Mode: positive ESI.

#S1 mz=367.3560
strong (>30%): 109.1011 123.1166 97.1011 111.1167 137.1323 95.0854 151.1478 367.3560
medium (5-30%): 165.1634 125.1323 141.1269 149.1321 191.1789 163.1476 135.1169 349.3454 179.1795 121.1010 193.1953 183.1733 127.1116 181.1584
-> Ion formula C24H47O2+; adduct and structure open. Confidence 1.00. RT 1742 s.
Peak formulas, by exact mass: 95.0854 = C7H11+ | 97.1011 = C7H13+ | 109.1011 = C8H13+ | 111.1167 = C8H15+ | 121.1010 = C9H13+ | 123.1166 = C9H15+ | 125.1323 = C9H17+ | 127.1116 = C8H15O+ | 135.1169 = C10H15+ | 137.1323 = C10H17+ | 141.1269 = C9H17O+ | 149.1321 = C11H17+ | 151.1478 = C11H19+ | 163.1476 = C12H19+ | 165.1634 = C12H21+ | 179.1795 = C13H23+ | 181.1584 = C12H21O+ | 183.1733 = C12H23O+ | 191.1789 = C14H23+ | 193.1953 = C14H25+ | 349.3454 = C24H45O+ (loss of H2O) | 367.3560 = precursor

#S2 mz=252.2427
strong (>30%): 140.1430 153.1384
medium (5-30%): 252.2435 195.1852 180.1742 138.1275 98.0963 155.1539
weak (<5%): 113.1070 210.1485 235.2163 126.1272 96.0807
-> Ion C15H30N3+, likely [M+H]+ of C15H29N3; structure open. Confidence 0.98. RT 1754 s.
Peak formulas, by exact mass: 98.0963 = C6H12N+ | 138.1275 = C9H16N+ | 140.1430 = C9H18N+ | 153.1384 = C9H17N2+ (loss of C6H13N) | 155.1539 = C9H19N2+ (loss of C6H11N) | 180.1742 = C12H22N+ (loss of C3H8N2) | 195.1852 = C12H23N2+ (loss of C3H7N) | 252.2435 = precursor

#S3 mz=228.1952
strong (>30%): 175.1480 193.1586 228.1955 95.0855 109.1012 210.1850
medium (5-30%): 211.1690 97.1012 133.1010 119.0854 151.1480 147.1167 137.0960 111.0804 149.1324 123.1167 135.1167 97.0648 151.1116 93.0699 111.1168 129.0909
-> Ion formula C13H26NO2+; adduct and structure open. Confidence 1.00. RT 1767 s.
Peak formulas, by exact mass: 93.0699 = C7H9+ | 95.0855 = C7H11+ | 97.0648 = C6H9O+ | 97.1012 = C7H13+ | 109.1012 = C8H13+ | 111.0804 = C7H11O+ | 111.1168 = C8H15+ | 119.0854 = C9H11+ | 123.1167 = C9H15+ | 129.0909 = C7H13O2+ (loss of C6H13N) | 133.1010 = C10H13+ (loss of C3H13NO2) | 135.1167 = C10H15+ (loss of C3H11NO2) | 147.1167 = C11H15+ (loss of C2H11NO2) | 149.1324 = C11H17+ (loss of C2H9NO2) | 151.1116 = C10H15O+ (loss of C3H11NO) | 151.1480 = C11H19+ (loss of C2H7NO2) | 175.1480 = C13H19+ (loss of 2 H2O + NH3) | 193.1586 = C13H21O+ (loss of H2O + NH3) | 210.1850 = C13H24NO+ (loss of H2O) | 211.1690 = C13H23O2+ (loss of NH3) | 228.1955 = precursor

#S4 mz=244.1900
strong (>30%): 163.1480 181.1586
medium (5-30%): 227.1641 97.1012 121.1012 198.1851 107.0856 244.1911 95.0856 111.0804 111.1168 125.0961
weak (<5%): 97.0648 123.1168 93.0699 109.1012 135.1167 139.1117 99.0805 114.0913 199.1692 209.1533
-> Ion formula C13H26NO3+; adduct and structure open. Confidence 1.00. RT 1770 s.
Peak formulas, by exact mass: 93.0699 = C7H9+ | 95.0856 = C7H11+ | 97.0648 = C6H9O+ | 97.1012 = C7H13+ | 107.0856 = C8H11+ | 109.1012 = C8H13+ | 111.0804 = C7H11O+ | 111.1168 = C8H15+ | 121.1012 = C9H13+ | 123.1168 = C9H15+ | 125.0961 = C8H13O+ | 163.1480 = C12H19+ (loss of CH7NO3) | 181.1586 = C12H21O+ (loss of CH5NO2) | 198.1851 = C12H24NO+ (loss of CH2O2) | 227.1641 = C13H23O3+ (loss of NH3) | 244.1911 = precursor

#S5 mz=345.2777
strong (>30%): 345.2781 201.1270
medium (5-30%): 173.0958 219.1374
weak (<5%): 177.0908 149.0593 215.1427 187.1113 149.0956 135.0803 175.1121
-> Ion formula C23H37O2+; adduct and structure open. Confidence 0.97. RT 1815 s.
Peak formulas, by exact mass: 173.0958 = C12H13O+ | 177.0908 = C11H13O2+ | 201.1270 = C14H17O+ | 219.1374 = C14H19O2+ | 345.2781 = precursor

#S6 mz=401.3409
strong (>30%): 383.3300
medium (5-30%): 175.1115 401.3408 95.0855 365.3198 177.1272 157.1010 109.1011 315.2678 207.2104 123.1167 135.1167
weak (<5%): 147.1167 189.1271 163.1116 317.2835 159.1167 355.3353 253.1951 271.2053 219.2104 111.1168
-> Ion formula C27H45O2+; adduct and structure open. Class: Steroids and steroid derivatives. Confidence 1.00. RT 1830 s.
Peak formulas, by exact mass: 95.0855 = C7H11+ | 109.1011 = C8H13+ | 123.1167 = C9H15+ | 135.1167 = C10H15+ | 147.1167 = C11H15+ | 157.1010 = C12H13+ | 163.1116 = C11H15O+ | 175.1115 = C12H15O+ | 177.1272 = C12H17O+ | 189.1271 = C13H17O+ | 207.2104 = C15H27+ | 315.2678 = C22H35O+ (loss of C5H10O) | 317.2835 = C22H37O+ (loss of C5H8O) | 365.3198 = C27H41+ (loss of 2 H2O) | 383.3300 = C27H43O+ (loss of H2O) | 401.3408 = precursor

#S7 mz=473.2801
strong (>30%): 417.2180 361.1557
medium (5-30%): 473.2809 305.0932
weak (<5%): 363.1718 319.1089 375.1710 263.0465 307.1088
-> Ion C28H42O4P+, likely [M+H]+ of C28H41O4P; structure open. Confidence 0.92. RT 1833 s.
Peak formulas, by exact mass: 305.0932 = C16H18O4P+ | 361.1557 = C20H26O4P+ | 417.2180 = C24H34O4P+ (loss of C4H8) | 473.2809 = precursor
Possible structures for C28H41O4P [M+H]+ (probability): CC(C)(C)c1cc2c(c(C(C)(C)C)c1)OP(=O)(O)Oc1c-2cc(C(C)(C)C)cc1C(C)(C)C: 0.49 | CCCc1cc2c(c(C(C)(C)C)c1)OP(=O)(O)Oc1c(cc(CCC)cc1C(C)(C)C)CC2: 0.03 | something else: 0.48

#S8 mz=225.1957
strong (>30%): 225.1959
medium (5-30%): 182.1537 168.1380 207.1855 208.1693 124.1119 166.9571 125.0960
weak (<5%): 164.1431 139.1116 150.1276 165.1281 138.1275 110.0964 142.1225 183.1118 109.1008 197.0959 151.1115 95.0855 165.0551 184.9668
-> Ion C13H25N2O+, likely [M+H]+ of C13H24N2O; structure open. Confidence 0.78. RT 1899 s.
Peak formulas, by exact mass: 110.0964 = C7H12N+ | 124.1119 = C8H14N+ | 125.0960 = C8H13O+ | 138.1275 = C9H16N+ (loss of C4H9NO) | 139.1116 = C9H15O+ (loss of C4H10N2) | 142.1225 = C8H16NO+ (loss of C5H9N) | 150.1276 = C10H16N+ (loss of C3H9NO) | 164.1431 = C11H18N+ (loss of C2H7NO) | 165.1281 = C11H17O+ (loss of C2H8N2) | 168.1380 = C10H18NO+ (loss of C3H7N) | 182.1537 = C11H20NO+ (loss of C2H5N) | 207.1855 = C13H23N2+ (loss of H2O) | 208.1693 = C13H22NO+ (loss of NH3) | 225.1959 = precursor

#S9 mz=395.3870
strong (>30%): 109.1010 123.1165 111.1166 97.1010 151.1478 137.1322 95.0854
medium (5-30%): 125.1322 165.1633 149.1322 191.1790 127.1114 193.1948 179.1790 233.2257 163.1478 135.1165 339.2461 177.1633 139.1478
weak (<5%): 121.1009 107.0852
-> Ion C26H51O2+, likely [M+H]+ of C26H50O2; structure open. Confidence 0.80. RT 1935 s.
Peak formulas, by exact mass: 95.0854 = C7H11+ | 97.1010 = C7H13+ | 107.0852 = C8H11+ | 109.1010 = C8H13+ | 111.1166 = C8H15+ | 121.1009 = C9H13+ | 123.1165 = C9H15+ | 125.1322 = C9H17+ | 127.1114 = C8H15O+ | 135.1165 = C10H15+ | 137.1322 = C10H17+ | 139.1478 = C10H19+ | 149.1322 = C11H17+ | 151.1478 = C11H19+ | 163.1478 = C12H19+ | 165.1633 = C12H21+ | 177.1633 = C13H21+ | 179.1790 = C13H23+ | 191.1790 = C14H23+ | 193.1948 = C14H25+

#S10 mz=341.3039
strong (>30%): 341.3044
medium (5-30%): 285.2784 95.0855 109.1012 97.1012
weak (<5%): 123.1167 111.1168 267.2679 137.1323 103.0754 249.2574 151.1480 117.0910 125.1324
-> Ion formula C21H41O3+; adduct and structure open. Confidence 1.00. RT 1953 s.
Peak formulas, by exact mass: 95.0855 = C7H11+ | 97.1012 = C7H13+ | 103.0754 = C5H11O2+ | 109.1012 = C8H13+ | 111.1168 = C8H15+ | 117.0910 = C6H13O2+ | 123.1167 = C9H15+ | 125.1324 = C9H17+ | 137.1323 = C10H17+ | 151.1480 = C11H19+ | 249.2574 = C18H33+ (loss of C3H8O3) | 267.2679 = C18H35O+ (loss of C3H6O2) | 285.2784 = C18H37O2+ (loss of C3H4O) | 341.3044 = precursor

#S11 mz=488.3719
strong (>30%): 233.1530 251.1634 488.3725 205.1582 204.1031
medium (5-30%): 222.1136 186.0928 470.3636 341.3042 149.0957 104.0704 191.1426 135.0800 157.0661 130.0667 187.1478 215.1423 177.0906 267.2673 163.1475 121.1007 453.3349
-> Ion formula C30H50NO4+; adduct and structure open. Confidence 0.99. RT 1966 s.
Peak formulas, by exact mass: 121.1007 = C9H13+ | 135.0800 = C9H11O+ | 149.0957 = C10H13O+ | 163.1475 = C12H19+ | 177.0906 = C11H13O2+ | 187.1478 = C14H19+ | 191.1426 = C13H19O+ | 205.1582 = C14H21O+ | 215.1423 = C15H19O+ | 233.1530 = C15H21O2+ | 251.1634 = C15H23O3+ | 267.2673 = C18H35O+ | 341.3042 = C21H41O3+ | 453.3349 = C30H45O3+ (loss of H2O + NH3) | 470.3636 = C30H48NO3+ (loss of H2O) | 488.3725 = precursor

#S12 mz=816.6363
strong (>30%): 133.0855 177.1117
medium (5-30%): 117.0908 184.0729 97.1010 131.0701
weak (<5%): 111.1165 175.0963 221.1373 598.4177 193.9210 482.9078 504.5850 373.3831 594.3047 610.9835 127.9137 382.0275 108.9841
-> Ion C42H90NO13+, likely [M+NH4]+ of C42H86O13; structure open. Confidence 0.92. RT 1982 s.
Peak formulas, by exact mass: 97.1010 = C7H13+ | 111.1165 = C8H15+ | 117.0908 = C6H13O2+ | 131.0701 = C6H11O3+ | 133.0855 = C6H13O3+ | 177.1117 = C8H17O4+ | 184.0729 = C9H12O4+•
Possible structures for C42H86O13 [M+NH4]+ (probability): CCCCCCCCCCCCCCCCCCOCCOCCOCCOCCOCCOCCOCCOCCOCCOCCOCCOCCO: 0.49 | something else: 0.51

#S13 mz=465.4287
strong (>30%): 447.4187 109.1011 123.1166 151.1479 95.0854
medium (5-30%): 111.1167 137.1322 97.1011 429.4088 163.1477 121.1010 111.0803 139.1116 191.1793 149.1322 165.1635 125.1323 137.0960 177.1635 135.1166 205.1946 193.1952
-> Ion formula C30H57O3+; adduct and structure open. Confidence 0.97. RT 1993 s.
Peak formulas, by exact mass: 95.0854 = C7H11+ | 97.1011 = C7H13+ | 109.1011 = C8H13+ | 111.0803 = C7H11O+ | 111.1167 = C8H15+ | 121.1010 = C9H13+ | 123.1166 = C9H15+ | 125.1323 = C9H17+ | 135.1166 = C10H15+ | 137.0960 = C9H13O+ | 137.1322 = C10H17+ | 139.1116 = C9H15O+ | 149.1322 = C11H17+ | 151.1479 = C11H19+ | 163.1477 = C12H19+ | 165.1635 = C12H21+ | 177.1635 = C13H21+ | 191.1793 = C14H23+ | 193.1952 = C14H25+ | 205.1946 = C15H25+ | 429.4088 = C30H53O+ (loss of 2 H2O) | 447.4187 = C30H55O2+ (loss of H2O)

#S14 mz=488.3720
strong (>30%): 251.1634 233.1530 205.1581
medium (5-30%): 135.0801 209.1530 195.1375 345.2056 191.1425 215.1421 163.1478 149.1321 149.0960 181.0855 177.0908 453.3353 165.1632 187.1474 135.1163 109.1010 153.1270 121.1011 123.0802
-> Ion formula C30H50NO4+; adduct and structure open. Confidence 0.99. RT 2031 s.
Peak formulas, by exact mass: 109.1010 = C8H13+ | 121.1011 = C9H13+ | 123.0802 = C8H11O+ | 135.0801 = C9H11O+ | 135.1163 = C10H15+ | 149.0960 = C10H13O+ | 149.1321 = C11H17+ | 153.1270 = C10H17O+ | 163.1478 = C12H19+ | 165.1632 = C12H21+ | 177.0908 = C11H13O2+ | 181.0855 = C10H13O3+ | 187.1474 = C14H19+ | 191.1425 = C13H19O+ | 195.1375 = C12H19O2+ | 205.1581 = C14H21O+ | 209.1530 = C13H21O2+ | 215.1421 = C15H19O+ | 233.1530 = C15H21O2+ | 251.1634 = C15H23O3+ | 345.2056 = C21H29O4+ | 453.3353 = C30H45O3+ (loss of H2O + NH3)

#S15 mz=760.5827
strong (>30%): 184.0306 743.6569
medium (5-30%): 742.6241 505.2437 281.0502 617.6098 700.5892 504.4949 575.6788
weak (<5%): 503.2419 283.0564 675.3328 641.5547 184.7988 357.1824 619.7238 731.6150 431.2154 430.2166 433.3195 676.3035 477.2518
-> Ion formula C42H83NO8P+; adduct and structure open. Class: Glycerophospholipids. Confidence 0.98. RT 2081 s.
Peak formulas, by exact mass: 283.0564 = C9H16O8P+

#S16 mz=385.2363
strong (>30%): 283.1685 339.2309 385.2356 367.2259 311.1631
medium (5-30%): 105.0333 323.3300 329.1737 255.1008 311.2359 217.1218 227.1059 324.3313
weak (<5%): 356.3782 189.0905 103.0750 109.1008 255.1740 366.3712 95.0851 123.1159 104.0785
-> Ion formula C24H33O4+; adduct and structure open. Confidence 1.00. RT 2095 s.
Peak formulas, by exact mass: 105.0333 = C7H5O+ | 217.1218 = C14H17O2+ | 227.1059 = C15H15O2+ | 255.1008 = C16H15O3+ | 283.1685 = C19H23O2+ | 311.1631 = C20H23O3+ (loss of C4H10O) | 311.2359 = C22H31O+ (loss of C2H2O3) | 329.1737 = C20H25O4+ (loss of C4H8) | 339.2309 = C23H31O2+ (loss of CH2O2) | 367.2259 = C24H31O3+ (loss of H2O) | 385.2356 = precursor

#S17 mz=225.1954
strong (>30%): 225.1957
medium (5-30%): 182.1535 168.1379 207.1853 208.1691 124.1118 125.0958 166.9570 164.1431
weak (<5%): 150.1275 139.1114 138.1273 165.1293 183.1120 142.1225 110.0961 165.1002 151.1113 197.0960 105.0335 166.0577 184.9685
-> Ion C13H25N2O+, likely [M+H]+ of C13H24N2O; structure open. Confidence 0.78. RT 2105 s.
Peak formulas, by exact mass: 110.0961 = C7H12N+ | 124.1118 = C8H14N+ | 125.0958 = C8H13O+ | 138.1273 = C9H16N+ (loss of C4H9NO) | 139.1114 = C9H15O+ (loss of C4H10N2) | 142.1225 = C8H16NO+ (loss of C5H9N) | 150.1275 = C10H16N+ (loss of C3H9NO) | 164.1431 = C11H18N+ (loss of C2H7NO) | 168.1379 = C10H18NO+ (loss of C3H7N) | 182.1535 = C11H20NO+ (loss of C2H5N) | 207.1853 = C13H23N2+ (loss of H2O) | 208.1691 = C13H22NO+ (loss of NH3) | 225.1957 = precursor

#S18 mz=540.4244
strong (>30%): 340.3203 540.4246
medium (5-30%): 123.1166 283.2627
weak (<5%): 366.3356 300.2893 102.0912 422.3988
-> Ion formula C31H58NO6+; adduct and structure open. Confidence 0.99. RT 2110 s.
Peak formulas, by exact mass: 123.1166 = C9H15+ | 283.2627 = C18H35O2+ | 300.2893 = C18H38NO2+ | 340.3203 = C21H42NO2+ | 366.3356 = C23H44NO2+ | 540.4246 = precursor

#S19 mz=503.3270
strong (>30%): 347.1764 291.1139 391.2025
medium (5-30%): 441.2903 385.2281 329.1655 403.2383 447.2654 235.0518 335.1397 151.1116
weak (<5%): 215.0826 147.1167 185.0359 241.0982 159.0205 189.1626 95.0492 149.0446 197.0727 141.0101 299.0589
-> Ion C30H48O4P+, likely [M+H]+ of C30H47O4P; structure open. Confidence 0.95. RT 2111 s.
Peak formulas, by exact mass: 151.1116 = C10H15O+ | 215.0826 = C10H16O3P+ | 235.0518 = C12H12O3P+ | 291.1139 = C16H20O3P+ | 335.1397 = C18H24O4P+ | 347.1764 = C20H28O3P+ | 391.2025 = C22H32O4P+ | 403.2383 = C24H36O3P+ | 447.2654 = C26H40O4P+ (loss of C4H8)
Possible structures for C30H47O4P [M+H]+ (probability): bis(2,4-ditert-butylphenyl) 2-hydroxyethyl phosphite, CC(C)(C)c1ccc(OP(OCCO)Oc2ccc(C(C)(C)C)cc2C(C)(C)C)c(C(C)(C)C)c1: 0.42 | something else: 0.58

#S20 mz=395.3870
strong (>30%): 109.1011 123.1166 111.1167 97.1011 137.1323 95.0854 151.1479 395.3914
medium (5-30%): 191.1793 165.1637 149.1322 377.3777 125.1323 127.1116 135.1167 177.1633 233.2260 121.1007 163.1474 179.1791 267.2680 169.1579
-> Ion C26H51O2+, likely [M+H]+ of C26H50O2; structure open. Confidence 0.81. RT 2155 s.
Peak formulas, by exact mass: 95.0854 = C7H11+ | 97.1011 = C7H13+ | 109.1011 = C8H13+ | 111.1167 = C8H15+ | 121.1007 = C9H13+ | 123.1166 = C9H15+ | 125.1323 = C9H17+ | 127.1116 = C8H15O+ | 135.1167 = C10H15+ | 137.1323 = C10H17+ | 149.1322 = C11H17+ | 151.1479 = C11H19+ | 163.1474 = C12H19+ | 165.1637 = C12H21+ | 169.1579 = C11H21O+ | 177.1633 = C13H21+ | 179.1791 = C13H23+ | 191.1793 = C14H23+ | 267.2680 = C18H35O+ | 377.3777 = C26H49O+ (loss of H2O) | 395.3914 = precursor

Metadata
Organism: Homo sapiens
MS platform: LTQ Orbitrap Velos
Preparation in this study: MPLEx chloroform/methanol extraction; lipid (organic) phase analysed by LC-MS/MS on LTQ Orbitrap Velos, positive mode, HSS T3 column.
Method: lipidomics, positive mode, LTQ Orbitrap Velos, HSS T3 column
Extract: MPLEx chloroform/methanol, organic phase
Treatment: mock infection
Material: primary human airway epithelial cells
Time: 48 h
Project: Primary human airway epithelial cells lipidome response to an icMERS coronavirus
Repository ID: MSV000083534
